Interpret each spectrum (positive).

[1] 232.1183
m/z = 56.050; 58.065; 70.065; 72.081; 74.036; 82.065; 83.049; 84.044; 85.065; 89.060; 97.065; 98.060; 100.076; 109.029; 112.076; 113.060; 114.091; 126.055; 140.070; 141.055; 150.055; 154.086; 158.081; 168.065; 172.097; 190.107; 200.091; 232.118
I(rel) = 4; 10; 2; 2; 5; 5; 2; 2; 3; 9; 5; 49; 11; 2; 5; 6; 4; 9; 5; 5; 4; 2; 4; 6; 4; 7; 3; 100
label = C3H6N+; C3H8N+; -; -; -; C5H8N+; C5H7O+; -; C5H9O+; C4H9O2+; C6H9O+; C5H8NO+; C5H10NO+; C6H5O2+; C6H10NO+; C6H9O2+; C6H12NO+; C6H8NO2+; C7H10NO2+ (C3H8O3 lost); C7H9O3+ (C3H9NO2 lost); C8H8NO2+ (C2H10O3 lost); C8H12NO2+ (C2H6O3 lost); C7H12NO3+ (C3H6O2 lost); C8H10NO3+ (C2H8O2 lost); C8H14NO3+ (C2H4O2 lost); C8H16NO4+ (C2H2O lost); C9H14NO4+ (CH4O lost); C10H18NO5+ precursor
Interpretation: The ion is C10H18NO5+. Elutes at 2.5 min.

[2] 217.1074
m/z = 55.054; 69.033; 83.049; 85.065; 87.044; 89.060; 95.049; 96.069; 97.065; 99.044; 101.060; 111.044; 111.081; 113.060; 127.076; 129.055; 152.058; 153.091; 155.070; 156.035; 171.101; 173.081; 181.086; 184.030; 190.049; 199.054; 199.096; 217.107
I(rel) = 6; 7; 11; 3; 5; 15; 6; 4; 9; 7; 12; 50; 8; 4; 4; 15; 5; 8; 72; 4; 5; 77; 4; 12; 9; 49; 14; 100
label = C4H7+; C4H5O+; C5H7O+; C5H9O+; C4H7O2+; C4H9O2+; C6H7O+; -; C6H9O+; C5H7O2+; C5H9O2+; C6H7O2+; C7H11O+; C6H9O2+; C7H11O2+ (C3H6O3 lost); C6H9O3+ (C4H8O2 lost); -; C9H13O2+ (CH2O2 + H2O lost); C8H11O3+ (C2H6O2 lost); -; C9H15O3+ (CH2O2 lost); C8H13O4+ (C2H4O lost); C10H13O3+ (2 H2O lost); -; -; -; C10H15O4+ (H2O lost); C10H17O5+ precursor
Interpretation: Best ion formula, uncertain: C10H17O5+. Elutes at 2.6 min.

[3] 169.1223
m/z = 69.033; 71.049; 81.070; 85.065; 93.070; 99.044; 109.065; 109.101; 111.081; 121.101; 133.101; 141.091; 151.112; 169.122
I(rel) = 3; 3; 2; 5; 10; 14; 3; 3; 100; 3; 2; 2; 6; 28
label = -; -; -; C5H9O+ (C5H8O lost); C7H9+ (C3H8O2 lost); C5H7O2+ (C5H10 lost); -; -; C7H11O+ (C3H6O lost); -; -; -; C10H15O+ (H2O lost); C10H17O2+ precursor
Interpretation: The ion is C10H17O2+. Elutes at 2.6 min.

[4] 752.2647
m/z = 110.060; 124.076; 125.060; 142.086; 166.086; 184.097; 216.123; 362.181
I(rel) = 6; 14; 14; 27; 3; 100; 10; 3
label = -; -; C7H9O2+; -; -; C9H14NO3+; C10H18NO4+; -
Interpretation: Formula only (level 4): ion C24H50NO25+; adduct uncertain. Elutes at 2.6 min.

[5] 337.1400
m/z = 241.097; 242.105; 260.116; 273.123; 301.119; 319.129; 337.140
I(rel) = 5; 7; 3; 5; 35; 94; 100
label = C14H13N2O2+ (C2H8O4 lost); -; -; C15H17N2O3+ (CH2O2 + H2O lost); C16H17N2O4+ (2 H2O lost); C16H19N2O5+ (H2O lost); C16H21N2O6+ precursor
Interpretation: Likely formula C16H20N2O6 ([M+H]+, ion C16H21N2O6+). Elutes at 2.6 min.

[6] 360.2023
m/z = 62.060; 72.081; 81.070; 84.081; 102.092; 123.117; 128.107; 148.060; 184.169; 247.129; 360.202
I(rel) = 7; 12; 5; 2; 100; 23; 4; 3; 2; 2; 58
label = C2H8NO+; C4H10N+; C6H9+; -; C5H12NO+; C9H15+; -; -; -; -; C17H30NO7+ precursor
Interpretation: Likely formula C17H29NO7 ([M+H]+, ion C17H30NO7+). Elutes at 2.6 min.
Possible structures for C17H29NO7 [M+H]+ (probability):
  CC1(C)CC(OC(=O)CC(CC(=O)O)C(=O)O)CC(C)(C)N1CCO (in silico): 13%
  none of these: 87%

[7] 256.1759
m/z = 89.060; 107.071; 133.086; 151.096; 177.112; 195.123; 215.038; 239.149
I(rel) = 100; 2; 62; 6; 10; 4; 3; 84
label = C4H9O2+; -; C6H13O3+; C6H15O4+; C8H17O4+ (C2H9NO2 lost); C8H19O5+ (C2H7NO lost); -; C10H23O6+ (NH3 lost)
Interpretation: C10H22O6, seen as [M+NH4]+; assigned to pentaethylene glycol, OCCOCCOCCOCCOCCO. Likely class: Organooxygen compounds. Elutes at 2.7 min.
Possible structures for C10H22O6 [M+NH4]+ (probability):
  pentaethylene glycol, OCCOCCOCCOCCOCCO: 91%
  none of these: 9%

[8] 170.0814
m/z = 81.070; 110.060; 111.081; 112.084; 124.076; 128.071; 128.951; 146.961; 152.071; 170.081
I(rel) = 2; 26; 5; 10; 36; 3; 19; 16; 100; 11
label = -; C6H8NO+ (C2H4O2 lost); C7H11O+ (CHNO2 lost); -; C7H10NO+ (CH2O2 lost); -; -; -; C8H10NO2+ (H2O lost); C8H12NO3+ precursor
Interpretation: The ion is C8H12NO3+. Elutes at 2.7 min.

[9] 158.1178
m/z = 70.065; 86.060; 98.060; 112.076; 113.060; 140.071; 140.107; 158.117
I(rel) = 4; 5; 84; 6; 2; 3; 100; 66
label = -; C4H8NO+ (C4H8O lost); C5H8NO+ (C3H8O lost); C6H10NO+ (C2H6O lost); -; -; C8H14NO+ (H2O lost); C8H16NO2+ precursor
Interpretation: Likely formula C8H15NO2 ([M+H]+, ion C8H16NO2+). Likely class: Pyrrolidines. Elutes at 2.7 min.

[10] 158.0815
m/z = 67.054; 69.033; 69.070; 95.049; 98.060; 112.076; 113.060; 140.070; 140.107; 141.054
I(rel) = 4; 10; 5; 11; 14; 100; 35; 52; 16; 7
label = C5H7+ (C2H5NO3 lost); C4H5O+ (C3H7NO2 lost); C5H9+ (C2H3NO3 lost); C6H7O+ (CH5NO2 lost); C5H8NO+ (C2H4O2 lost); C6H10NO+ (CH2O2 lost); C6H9O2+ (CH3NO lost); C7H10NO2+ (H2O lost); -; C7H9O3+ (NH3 lost)
Interpretation: The ion is C7H12NO3+. Elutes at 2.8 min.

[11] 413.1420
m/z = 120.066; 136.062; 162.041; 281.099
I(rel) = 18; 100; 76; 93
label = C4H10NO3+; C5H6N5+ protonated adenine; C6H4N5O+; C10H13N6O4+
Interpretation: [M+H]+ of N6-Threonylcarbamoyladenosine (C15H20N6O8); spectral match. CC(O)C(NC(=O)Nc1ncnc2c1ncn2C1OC(CO)C(O)C1O)C(=O)O. Class: Purine nucleosides. Elutes at 2.8 min.

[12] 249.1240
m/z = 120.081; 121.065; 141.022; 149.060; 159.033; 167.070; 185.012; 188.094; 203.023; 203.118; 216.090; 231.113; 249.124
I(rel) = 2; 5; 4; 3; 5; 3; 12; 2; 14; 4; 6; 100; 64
label = -; C8H9O+; -; -; -; -; -; -; -; -; -; C13H15N2O2+ (H2O lost); C13H17N2O3+ precursor
Interpretation: Best ion formula, uncertain: C13H17N2O3+. Elutes at 2.8 min.

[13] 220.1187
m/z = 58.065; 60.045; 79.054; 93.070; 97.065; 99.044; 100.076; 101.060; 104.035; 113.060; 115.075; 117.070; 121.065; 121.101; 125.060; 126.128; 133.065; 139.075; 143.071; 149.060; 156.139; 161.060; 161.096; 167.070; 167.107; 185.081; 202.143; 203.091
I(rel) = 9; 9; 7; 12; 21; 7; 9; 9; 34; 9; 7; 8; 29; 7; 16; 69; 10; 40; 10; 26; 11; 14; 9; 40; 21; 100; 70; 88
label = -; -; C6H7+; C7H9+; C6H9O+; C5H7O2+; -; C5H9O2+; -; C6H9O2+; C6H11O2+; -; C8H9O+ (CH9NO4 lost); -; C7H9O2+ (C2H9NO3 lost); -; -; C8H11O2+ (CH7NO3 lost); C7H11O3+ (C2H7NO2 lost); C9H9O2+ (H9NO3 lost); -; -; -; C9H11O3+ (2 H2O + NH3 lost); -; C9H13O4+ (H2O + NH3 lost); -; C9H15O5+ (NH3 lost)
Interpretation: The ion is C9H18NO5+. Elutes at 2.8 min.

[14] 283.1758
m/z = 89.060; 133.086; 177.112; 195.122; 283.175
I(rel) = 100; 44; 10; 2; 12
label = C4H9O2+; C6H13O3+; C8H17O4+; C8H19O5+ (C4H8O2 lost); C12H27O7+ precursor
Interpretation: C12H26O7, seen as [M+H]+. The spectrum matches Hexaethylene glycol, OCCOCCOCCOCCOCCOCCO (MSI level 2). Compound class: Organic oxygen compounds > Organooxygen compounds. Elutes at 2.8 min.

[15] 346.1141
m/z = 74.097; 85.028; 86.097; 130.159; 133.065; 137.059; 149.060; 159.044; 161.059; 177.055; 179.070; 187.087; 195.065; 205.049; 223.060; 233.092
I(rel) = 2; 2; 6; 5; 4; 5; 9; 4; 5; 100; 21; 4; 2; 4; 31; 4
label = -; -; -; -; -; C8H9O2+; C9H9O2+; C10H7O2+; C10H9O2+; C10H9O3+; C10H11O3+; -; -; C11H9O4+; C11H11O5+; -
Interpretation: Likely formula C14H16O9 ([M+NH4]+, ion C14H20NO9+). Elutes at 2.8 min.
Possible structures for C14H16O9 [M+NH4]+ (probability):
  Sephchc, C=C(OC1C=CC(C(=O)CCC(=O)O)C(C(=O)O)C1O)C(=O)O: 45%
  none of these: 55%

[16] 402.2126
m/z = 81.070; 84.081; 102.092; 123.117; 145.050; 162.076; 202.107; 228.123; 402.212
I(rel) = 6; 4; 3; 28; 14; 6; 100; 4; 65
label = C6H9+; -; -; C9H15+; C6H9O4+; C6H12NO4+; C9H16NO4+; C11H18NO4+; C19H32NO8+ precursor
Interpretation: Likely formula C19H31NO8 ([M+H]+, ion C19H32NO8+). Likely class: Carboxylic acids and derivatives. Elutes at 2.8 min.
Possible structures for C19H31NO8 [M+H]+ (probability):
  CC1(C)CC(OC(=O)CCC(=O)O)CC(C)(C)N1CCOC(=O)CCC(=O)O (in silico): 22%
  none of these: 78%

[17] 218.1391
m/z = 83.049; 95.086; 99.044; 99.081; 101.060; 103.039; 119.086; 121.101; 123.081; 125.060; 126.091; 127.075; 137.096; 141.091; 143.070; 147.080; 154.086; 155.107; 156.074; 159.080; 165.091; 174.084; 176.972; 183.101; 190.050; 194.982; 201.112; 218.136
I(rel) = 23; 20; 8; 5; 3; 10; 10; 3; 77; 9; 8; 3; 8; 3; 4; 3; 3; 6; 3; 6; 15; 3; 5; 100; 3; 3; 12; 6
label = C5H7O+; C7H11+; C5H7O2+; C6H11O+; -; C4H7O3+; C9H11+ (CH9NO4 lost); -; C8H11O+ (C2H9NO3 lost); C7H9O2+ (C3H11NO2 lost); -; -; C9H13O+ (CH7NO3 lost); -; C7H11O3+ (C3H9NO lost); -; -; C9H15O2+ (CH5NO2 lost); -; -; C10H13O2+ (2 H2O + NH3 lost); -; -; C10H15O3+ (H2O + NH3 lost); -; -; C10H17O4+ (NH3 lost); C10H20NO4+ precursor
Interpretation: The ion is C10H20NO4+. Elutes at 2.9 min.

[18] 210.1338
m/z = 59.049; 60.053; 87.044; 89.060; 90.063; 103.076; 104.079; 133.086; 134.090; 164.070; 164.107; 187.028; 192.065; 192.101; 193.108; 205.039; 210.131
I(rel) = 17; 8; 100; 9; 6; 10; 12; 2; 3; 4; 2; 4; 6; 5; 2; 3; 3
label = C3H7O+; -; C4H7O2+; C4H9O2+; -; C5H11O2+; -; -; -; -; -; -; -; -; -; -; -
Interpretation: Likely formula C8H16O5 ([M+NH4]+, ion C8H20NO5+). Elutes at 2.9 min.
Possible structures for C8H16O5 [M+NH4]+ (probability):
  2-[2-(2-hydroxyethoxy)ethoxy]ethyl acetate, CC(=O)OCCOCCOCCO: 28%
  none of these: 72%

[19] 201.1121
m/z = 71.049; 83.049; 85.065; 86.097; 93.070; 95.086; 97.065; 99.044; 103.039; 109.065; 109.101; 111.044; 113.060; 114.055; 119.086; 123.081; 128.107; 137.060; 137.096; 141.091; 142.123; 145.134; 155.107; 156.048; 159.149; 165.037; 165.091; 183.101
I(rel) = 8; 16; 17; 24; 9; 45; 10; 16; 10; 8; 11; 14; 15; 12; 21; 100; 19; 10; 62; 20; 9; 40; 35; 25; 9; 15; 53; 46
label = C4H7O+; C5H7O+; C5H9O+; -; C7H9+; C7H11+; C6H9O+; C5H7O2+; C4H7O3+ (C6H10O lost); C7H9O+ (C3H8O3 lost); C8H13+ (C2H4O4 lost); C6H7O2+ (C4H10O2 lost); C6H9O2+ (C4H8O2 lost); -; C9H11+ (CH6O4 lost); C8H11O+ (C2H6O3 lost); -; C8H9O2+ (C2H8O2 lost); C9H13O+ (CH2O2 + H2O lost); C8H13O2+ (C2H4O2 lost); -; -; C9H15O2+ (CH2O2 lost); -; -; -; C10H13O2+ (2 H2O lost); C10H15O3+ (H2O lost)
Interpretation: Formula only (level 4): C10H16O4, [M+H]+. Elutes at 2.9 min.

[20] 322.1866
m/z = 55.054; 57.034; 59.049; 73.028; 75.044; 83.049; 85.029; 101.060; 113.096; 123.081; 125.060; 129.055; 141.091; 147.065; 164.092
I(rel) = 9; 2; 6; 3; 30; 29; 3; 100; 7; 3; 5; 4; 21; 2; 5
label = C4H7+; -; C3H7O+; -; C3H7O2+; C5H7O+; -; C5H9O2+; C7H13O+; -; C7H9O2+; C6H9O3+; C8H13O2+; -; C6H14NO4+
Interpretation: Likely formula C14H24O7 ([M+NH4]+, ion C14H28NO7+). Elutes at 2.9 min.

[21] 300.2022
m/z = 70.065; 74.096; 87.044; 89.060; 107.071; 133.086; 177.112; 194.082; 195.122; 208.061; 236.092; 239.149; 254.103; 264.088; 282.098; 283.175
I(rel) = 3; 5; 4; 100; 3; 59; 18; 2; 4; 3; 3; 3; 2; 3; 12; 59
label = -; -; C4H7O2+; C4H9O2+; -; C6H13O3+; -; -; -; -; -; -; -; -; -; C12H27O7+ (NH3 lost)
Interpretation: C12H26O7, seen as [M+NH4]+; assigned to Hexaethylene glycol, OCCOCCOCCOCCOCCOCCO. Likely class: Organooxygen compounds. Elutes at 2.9 min.
Possible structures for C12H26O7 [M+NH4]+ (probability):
  Hexaethylene glycol, OCCOCCOCCOCCOCCOCCO: 94%
  none of these: 6%

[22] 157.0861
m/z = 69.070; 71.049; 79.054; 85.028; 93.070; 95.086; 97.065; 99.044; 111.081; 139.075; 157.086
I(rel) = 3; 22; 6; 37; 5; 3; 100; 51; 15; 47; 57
label = -; C4H7O+ (C4H6O2 lost); C6H7+ (C2H6O3 lost); C4H5O2+ (C4H8O lost); C7H9+ (CH2O2 + H2O lost); -; C6H9O+ (C2H4O2 lost); C5H7O2+ (C3H6O lost); C7H11O+ (CH2O2 lost); C8H11O2+ (H2O lost); C8H13O3+ precursor
Interpretation: The ion is C8H13O3+. Elutes at 2.9 min.

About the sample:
Species named by the depositors: Cyanobacteria
Acquired on: Q Exactive
Study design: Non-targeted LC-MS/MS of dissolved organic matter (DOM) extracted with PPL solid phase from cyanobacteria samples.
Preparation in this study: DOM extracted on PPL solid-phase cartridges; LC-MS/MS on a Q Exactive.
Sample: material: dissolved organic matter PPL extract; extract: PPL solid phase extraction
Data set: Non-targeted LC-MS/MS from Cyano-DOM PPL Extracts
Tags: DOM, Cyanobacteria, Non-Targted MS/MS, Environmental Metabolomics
